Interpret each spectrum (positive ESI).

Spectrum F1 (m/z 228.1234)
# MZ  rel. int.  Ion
149.060  9999  C9H9O2+
105.034  2412  C7H5O+
163.940  1803
150.063  1111
128.951  771
109.065  559  C7H9O+
95.086  479  C7H11+
163.965  466
186.956  395
228.124  388  precursor
123.081  379
211.097  359
181.951  350
107.086  342
135.946  285
146.962  282
105.935  280
111.081  268
What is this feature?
Likely formula C11H14O4 ([M+NH4]+, ion C11H18NO4+). Likely class: Benzene and substituted derivatives. Observed at 0.2 min.
Candidates for C11H14O4 [M+NH4]+, with the chance of each: 61% 2-(2-Hydroxyethoxy)ethyl benzoate, O=C(OCCOCCO)c1ccccc1; 39% other

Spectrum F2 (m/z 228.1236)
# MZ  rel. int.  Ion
149.060  9999  C9H9O2+
105.034  2459  C7H5O+
163.940  1153
150.063  984
186.956  546
128.951  492
109.101  423  C8H13+
181.951  358
109.065  318
151.112  303
106.037  266
195.138  265
81.070  248
105.935  247
211.126  243
55.935  237
211.097  233
121.101  232
Identity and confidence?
Likely formula C11H14O4 ([M+NH4]+, ion C11H18NO4+). Likely class: Benzene and substituted derivatives. Observed at 1.2 min.
Candidates for C11H14O4 [M+NH4]+, with the chance of each: 61% 2-(2-Hydroxyethoxy)ethyl benzoate, O=C(OCCOCCO)c1ccccc1; 39% other

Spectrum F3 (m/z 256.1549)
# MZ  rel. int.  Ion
163.075  9999  C10H11O2+
149.060  6098
105.034  5922  C7H5O+
89.060  3686  C4H9O2+
133.086  2741  C6H13O3+
239.149  2690
59.050  2668  C3H7O+
123.081  1535  C8H11O+
95.086  1460  C7H11+
164.079  1354
163.069  1321
179.107  1178  C11H15O2+
109.101  1164  C8H13+
111.044  1061  C6H7O2+
181.087  1029  C10H13O3+
137.096  1020  C9H13O+
81.070  1001  C6H9+
204.113  867
Best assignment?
Likely formula C13H18O4 ([M+NH4]+, ion C13H22NO4+). Likely class: Benzene and substituted derivatives. Observed at 2.8 min.

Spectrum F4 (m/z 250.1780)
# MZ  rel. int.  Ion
250.178  9999  precursor
59.050  2448  C3H7O+
101.060  1730  C5H9O2+
123.081  1349  C8H11O+
226.913  839
113.060  784  C6H9O2+
81.070  669  C6H9+
95.086  651  C7H11+
155.892  635
80.948  612
145.064  601
57.070  543  C4H9+
121.102  542  C9H13+
61.031  498
60.014  478
58.942  463
65.978  461
70.970  449
Identity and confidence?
Ion formula C13H25NNaO2+; adduct and structure open. Another ion of the same compound would help confirm this. Observed at 4.1 min.

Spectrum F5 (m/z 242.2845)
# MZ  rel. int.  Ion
242.284  9999  precursor
71.086  1483  C5H11+
57.070  1478  C4H9+
226.180  1282
130.159  1045  C8H20N+
159.969  389
107.967  352
167.107  308
208.169  288
95.086  252
180.175  251
131.974  224
163.148  198
227.164  161
97.101  158  C7H13+
73.040  148
123.080  146
177.980  136
What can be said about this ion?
Ion formula C16H36N+; adduct and structure open. Likely class: Organonitrogen compounds. Observed at 4.4 min.

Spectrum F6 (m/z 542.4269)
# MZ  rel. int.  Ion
89.060  9999  C4H9O2+
133.086  6386  C6H13O3+
177.112  1369  C8H17O4+
371.228  1213  C16H35O9+
519.916  577
87.044  554  C4H7O2+
134.090  549
85.102  502  C6H13+
361.334  488  C21H45O4+
203.874  459
94.958  448
143.081  436
373.410  431
426.768  410
155.882  406
64.978  406
84.947  372
72.980  370
Best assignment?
Likely formula C27H56O9 ([M+NH4]+, ion C27H60NO9+). Likely class: Organooxygen compounds. Observed at 5.4 min.
Candidates for C27H56O9 [M+NH4]+, with the chance of each: 18% CCCCCCCCCCCOCCOCCOCCOCCOCCOCCOCCOCCO; 10% CCCCCCCCCC(C)OCCOCCOCCOCCOCCOCCOCCOCCO (in silico); 4% CCCCCCCCC(CC)OCCOCCOCCOCCOCCOCCOCCOCCO (in silico); 68% other

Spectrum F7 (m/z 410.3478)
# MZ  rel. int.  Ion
89.060  9999
239.149  7978  C10H23O6+
133.086  5512
195.123  1328  C8H19O5+
90.977  1306
177.113  914
240.153  838
234.809  816
345.092  750
57.070  726  C4H9+
248.968  711
111.028  707  C2H7O5+
208.921  662
136.852  644
53.922  629
136.866  629
60.911  590
73.978  552
What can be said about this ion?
Likely formula C21H44O6 ([M+NH4]+, ion C21H48NO6+). Likely class: Organooxygen compounds. Observed at 5.5 min.
Candidates for C21H44O6 [M+NH4]+, with the chance of each: 43% 2-[2-[2-[2-(2-undecoxyethoxy)ethoxy]ethoxy]ethoxy]ethanol, CCCCCCCCCCCOCCOCCOCCOCCOCCO; 19% CCCCCCCCCC(C)OCCOCCOCCOCCOCCO; 6% CCCCCCCCC(CC)OCCOCCOCCOCCOCCO; 32% other

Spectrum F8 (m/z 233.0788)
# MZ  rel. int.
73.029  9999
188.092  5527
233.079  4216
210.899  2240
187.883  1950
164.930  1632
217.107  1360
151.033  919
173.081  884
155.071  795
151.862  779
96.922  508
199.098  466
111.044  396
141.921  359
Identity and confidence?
No annotation. Observed at 6.0 min.

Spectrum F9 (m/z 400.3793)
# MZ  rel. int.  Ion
311.295  9999  C20H39O2+
400.380  2632  precursor
312.298  2402
57.070  608  C4H9+
133.086  528
283.264  500  C18H35O2+
128.954  488
89.060  461
107.852  324
95.086  323
69.070  287
209.117  271
89.004  254
247.991  241
123.081  225
151.836  222
198.033  218
143.936  210
What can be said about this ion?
Ion formula C24H50NO3+; adduct and structure open. Observed at 6.1 min.
Candidates for C24H50NO3 [M]+, with the chance of each: 42% 2-hydroxyethyl-dimethyl-(2-octadecanoyloxyethyl)azanium, CCCCCCCCCCCCCCCCCC(=O)OCC[N+](C)(C)CCO; 58% other

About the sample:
Acquired on: Q Exactive
Run type: blank
Method: C18 positive mode DDA Q Exactive
Dataset: Maternal Infant Mouse Antibiotics
